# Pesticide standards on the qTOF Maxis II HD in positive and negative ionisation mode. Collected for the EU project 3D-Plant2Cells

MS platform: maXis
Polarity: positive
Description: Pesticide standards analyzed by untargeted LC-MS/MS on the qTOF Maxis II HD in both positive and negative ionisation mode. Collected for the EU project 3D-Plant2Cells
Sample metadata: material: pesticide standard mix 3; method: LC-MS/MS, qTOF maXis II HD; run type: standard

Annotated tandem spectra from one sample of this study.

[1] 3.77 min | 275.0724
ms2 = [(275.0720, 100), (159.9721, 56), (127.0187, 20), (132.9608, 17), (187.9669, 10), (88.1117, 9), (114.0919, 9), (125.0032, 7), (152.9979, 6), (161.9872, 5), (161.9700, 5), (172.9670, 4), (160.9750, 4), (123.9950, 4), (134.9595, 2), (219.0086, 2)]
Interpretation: Putatively Neburon (C12H16Cl2N2O, [M+H]+): CCCCN(C)C(=O)Nc1ccc(Cl)c(Cl)c1.
Fragment ions: 88.1117 C5H14N+ from *N(C)CCCC; 114.0919 C6H12NO+ from *C(=O)N(C)CCCC; 123.9950 C6H3ClN+; 125.0032 C6H4ClN+•; 132.9608 C5H3Cl2+; 152.9979 C4H7Cl2N2+; 159.9721 C6H4Cl2N+ from *Nc1ccc(Cl)c(Cl)c1; 161.9872 C6H6Cl2N+ from *Nc1ccc(Cl)c(Cl)c1; 172.9670 C6H3Cl2N2+; 187.9669 C7H4Cl2NO+ from *C(=O)Nc1ccc(Cl)c(Cl)c1; 219.0086 C8H9Cl2N2O+ from *N(C)C(=O)Nc1ccc(Cl)c(Cl)c1; 275.0720 C12H17Cl2N2O+ (precursor)

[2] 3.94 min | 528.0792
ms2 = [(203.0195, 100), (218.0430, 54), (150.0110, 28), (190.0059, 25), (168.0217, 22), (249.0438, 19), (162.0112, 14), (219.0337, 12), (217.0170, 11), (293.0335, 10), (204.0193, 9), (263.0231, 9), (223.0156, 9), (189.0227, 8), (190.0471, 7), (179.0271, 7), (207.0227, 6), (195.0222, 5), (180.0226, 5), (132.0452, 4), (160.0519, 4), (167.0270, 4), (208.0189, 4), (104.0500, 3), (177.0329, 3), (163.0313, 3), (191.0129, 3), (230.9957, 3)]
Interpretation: Level 2: Indoxacarb | C22H17ClF3N3O7 | [M+H]+ | COC(=O)N(C(=O)N1COC2(C(=O)OC)Cc3cc(Cl)ccc3C2=N1)c1ccc(OC(F)(F)F)cc1 A positional isomer or stereoisomer could give the same spectrum.
Fragment ions: 177.0329 C2H7F2N2O5+; 217.0170 C11H6ClN2O+; 219.0337 C8H9ClFN2O2+

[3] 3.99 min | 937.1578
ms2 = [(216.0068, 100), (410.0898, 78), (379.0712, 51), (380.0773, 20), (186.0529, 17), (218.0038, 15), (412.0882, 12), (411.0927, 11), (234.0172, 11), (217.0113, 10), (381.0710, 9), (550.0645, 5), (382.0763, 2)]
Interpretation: No confident match or formula.

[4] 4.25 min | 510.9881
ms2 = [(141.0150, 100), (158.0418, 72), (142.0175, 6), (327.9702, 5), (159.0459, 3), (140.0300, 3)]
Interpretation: C17H8Cl2F8N2O3, seen as [M+H]+. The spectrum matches Lufenuron, O=C(NC(=O)c1c(F)cccc1F)Nc1cc(Cl)c(OC(F)(F)C(F)C(F)(F)F)cc1Cl (MSI level 2). Regioisomers cannot be ruled out by MS2.

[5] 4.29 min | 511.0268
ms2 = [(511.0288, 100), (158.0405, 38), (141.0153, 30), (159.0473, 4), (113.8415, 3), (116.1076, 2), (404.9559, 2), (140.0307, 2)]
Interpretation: Flufenoxuron, C21H11ClF6N2O3, [M+Na]+, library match (level 2). SMILES O=C(NC(=O)c1c(F)cccc1F)Nc1ccc(Oc2ccc(C(F)(F)F)cc2Cl)cc1F.
Fragment ions: 140.0307 C7H4F2N+; 158.0405 C10H5FN+; 511.0288 C21H11ClF6N2NaO3+ (precursor)

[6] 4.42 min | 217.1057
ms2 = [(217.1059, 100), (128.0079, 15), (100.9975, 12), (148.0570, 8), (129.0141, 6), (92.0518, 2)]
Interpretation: No confident match or formula.

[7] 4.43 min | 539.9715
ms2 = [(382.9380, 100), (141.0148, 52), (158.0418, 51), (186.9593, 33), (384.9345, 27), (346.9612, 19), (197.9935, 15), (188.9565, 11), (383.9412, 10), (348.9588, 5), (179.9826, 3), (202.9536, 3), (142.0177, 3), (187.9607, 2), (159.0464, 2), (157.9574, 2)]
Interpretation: Chlorfluazuron, C20H9Cl3F5N3O3, [M+H]+, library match (level 2). SMILES c1(Oc2ncc(C(F)(F)F)cc2Cl)c(Cl)cc(NC(=O)NC(=O)c2c(F)cccc2F)cc1Cl.
Fragment ions: 157.9574 C3H3Cl2FNO+; 179.9826 C6H2ClF3N+ from *c1ncc(C(F)(F)F)cc1Cl; 188.9565 C4HClF3O3+; 197.9935 C6H4ClF3NO+ from *Oc1ncc(C(F)(F)F)cc1Cl

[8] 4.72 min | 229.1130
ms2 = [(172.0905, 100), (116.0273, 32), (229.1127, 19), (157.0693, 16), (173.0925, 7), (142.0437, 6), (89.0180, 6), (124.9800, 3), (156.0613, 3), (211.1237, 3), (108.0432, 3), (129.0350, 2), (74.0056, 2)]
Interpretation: Level 2: Tebuthiuron | C9H16N4OS | [M+H]+ | CNC(=O)N(C)c1nnc(C(C)(C)C)s1.
Fragment ions: 74.0056 C2H4NS+; 116.0273 C3H6N3S+; 142.0437 C5H8N3S+ loss of C4H9NO; 172.0905 C7H14N3S+ from *N(C)c1nnc(C(C)(C)C)s1; 229.1127 C9H17N4OS+ (precursor)

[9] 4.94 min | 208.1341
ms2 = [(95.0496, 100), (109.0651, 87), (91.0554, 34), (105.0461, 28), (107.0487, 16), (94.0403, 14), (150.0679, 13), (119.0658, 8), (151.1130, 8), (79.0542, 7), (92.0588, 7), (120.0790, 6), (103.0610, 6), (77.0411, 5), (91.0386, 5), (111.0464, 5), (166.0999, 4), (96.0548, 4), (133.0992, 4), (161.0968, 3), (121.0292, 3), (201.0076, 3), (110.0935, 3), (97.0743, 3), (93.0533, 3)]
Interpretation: The ion is C12H18NO2+.
Fragment ions: 79.0542 C6H7+; 91.0554 C7H7+; 95.0496 C6H7O+; 107.0487 C7H7O+; 109.0651 C7H9O+ loss of C5H9NO; 150.0679 C9H10O2+•; 151.1130 C10H15O+ loss of C2H3NO

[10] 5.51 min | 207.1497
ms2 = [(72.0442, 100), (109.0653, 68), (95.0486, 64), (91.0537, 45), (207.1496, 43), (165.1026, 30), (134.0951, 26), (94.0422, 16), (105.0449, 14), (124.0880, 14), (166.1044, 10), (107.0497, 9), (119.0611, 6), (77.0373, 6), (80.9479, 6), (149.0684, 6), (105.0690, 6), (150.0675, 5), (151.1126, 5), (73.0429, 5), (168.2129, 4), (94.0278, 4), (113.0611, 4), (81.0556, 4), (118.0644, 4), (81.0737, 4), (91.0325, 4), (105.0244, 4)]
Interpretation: Isoproturon, CC(C)c1ccc(NC(=O)N(C)C)cc1 or a close isomer (C12H18N2O, [M+H]+). Class: Benzene and substituted derivatives.
Possible structures for C12H18N2O [M+H]+ (probability): Isoproturon, CC(C)c1ccc(NC(=O)N(C)C)cc1 0.48; not listed 0.52
Fragment ions: 72.0442 C3H6NO+; 91.0537 C7H7+; 94.0422 C6H6O+•; 95.0486 C6H7O+; 105.0449 C6H5N2+; 107.0497 C7H7O+; 109.0653 C7H9O+ loss of C5H10N2; 119.0611 C7H7N2+ loss of C5H12O; 151.1126 C10H15O+ loss of C2H4N2; 165.1026 C9H13N2O+ loss of C3H6; 207.1496 C12H19N2O+ (precursor)

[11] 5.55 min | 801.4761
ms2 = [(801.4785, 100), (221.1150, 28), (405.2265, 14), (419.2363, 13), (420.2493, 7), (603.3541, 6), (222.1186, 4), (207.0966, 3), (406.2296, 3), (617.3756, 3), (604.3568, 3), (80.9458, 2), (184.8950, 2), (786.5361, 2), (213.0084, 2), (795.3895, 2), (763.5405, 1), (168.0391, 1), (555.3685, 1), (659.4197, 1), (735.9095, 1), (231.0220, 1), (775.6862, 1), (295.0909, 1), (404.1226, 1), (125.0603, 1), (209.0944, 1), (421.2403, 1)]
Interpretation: [M+Na]+ of C43H70O12. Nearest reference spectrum Trinactin, CCC1CC2CCC(O2)C(C)C(=O)OC(CC)CC2CCC(O2)C(C)C(=O)OC(CC)CC2CCC(O2)C(C)C(=O)OC(C)CC2CCC(O2)C(C)C(=O)O1; the fit is partial, so an isomer is as likely.
Fragment ions: 221.1150 C11H18NaO3+; 420.2493 C22H37NaO6+•; 801.4785 C43H70NaO12+ (precursor)

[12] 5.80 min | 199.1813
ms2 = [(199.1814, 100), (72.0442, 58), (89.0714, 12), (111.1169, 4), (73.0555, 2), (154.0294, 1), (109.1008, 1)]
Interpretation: Ion C11H23N2O+, likely [M+H]+ of C11H22N2O; structure open. Class: Organic carbonic acids and derivatives.
Possible structures for C11H22N2O [M+H]+ (probability): Cycluron, CN(C)C(=O)NC1CCCCCCC1 0.19; not listed 0.81
Fragment ions: 72.0442 C3H6NO+; 89.0714 C3H9N2O+; 111.1169 C8H15+ loss of C3H8N2O; 199.1814 C11H23N2O+ (precursor)

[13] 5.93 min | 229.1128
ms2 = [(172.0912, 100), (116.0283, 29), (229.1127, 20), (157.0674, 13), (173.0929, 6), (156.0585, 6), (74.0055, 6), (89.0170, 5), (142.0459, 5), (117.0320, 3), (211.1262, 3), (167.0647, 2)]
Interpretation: Putatively Tebuthiuron (C9H16N4OS, [M+H]+): CNC(=O)N(C)c1nnc(C(C)(C)C)s1 Stereochemistry is not determined.
Fragment ions: 74.0055 C2H4NS+; 89.0170 C2H5N2S+; 116.0283 C3H6N3S+; 156.0585 C6H10N3S+ loss of C3H7NO; 172.0912 C7H14N3S+ from *N(C)c1nnc(C(C)(C)C)s1; 229.1127 C9H17N4OS+ (precursor)

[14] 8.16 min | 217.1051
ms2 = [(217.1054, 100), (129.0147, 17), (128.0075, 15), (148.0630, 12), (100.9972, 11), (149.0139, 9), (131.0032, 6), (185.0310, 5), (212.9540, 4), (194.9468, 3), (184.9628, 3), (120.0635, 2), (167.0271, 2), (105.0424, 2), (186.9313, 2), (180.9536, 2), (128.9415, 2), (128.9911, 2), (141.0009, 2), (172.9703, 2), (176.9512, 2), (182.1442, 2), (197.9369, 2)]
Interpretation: Unassigned.

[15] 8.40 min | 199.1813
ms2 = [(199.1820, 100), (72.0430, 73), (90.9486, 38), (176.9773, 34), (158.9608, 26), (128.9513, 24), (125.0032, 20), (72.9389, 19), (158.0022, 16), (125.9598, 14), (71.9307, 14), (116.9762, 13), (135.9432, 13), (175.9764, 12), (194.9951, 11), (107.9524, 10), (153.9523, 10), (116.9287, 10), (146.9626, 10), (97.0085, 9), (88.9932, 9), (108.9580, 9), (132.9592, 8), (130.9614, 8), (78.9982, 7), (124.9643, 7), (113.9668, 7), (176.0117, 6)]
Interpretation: Unassigned.

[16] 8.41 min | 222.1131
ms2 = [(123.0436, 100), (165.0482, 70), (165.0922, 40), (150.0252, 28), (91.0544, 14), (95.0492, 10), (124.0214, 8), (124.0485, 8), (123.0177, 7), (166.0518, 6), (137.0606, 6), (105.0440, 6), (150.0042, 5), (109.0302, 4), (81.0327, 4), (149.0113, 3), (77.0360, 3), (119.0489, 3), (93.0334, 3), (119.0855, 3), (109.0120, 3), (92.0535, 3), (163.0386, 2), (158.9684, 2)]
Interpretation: The ion is C12H16NO3+.
Fragment ions: 91.0544 C7H7+; 95.0492 C6H7O+; 123.0436 C7H7O2+ loss of C5H9NO; 137.0606 C8H9O2+ loss of C4H7NO; 165.0922 C10H13O2+ loss of C2H3NO
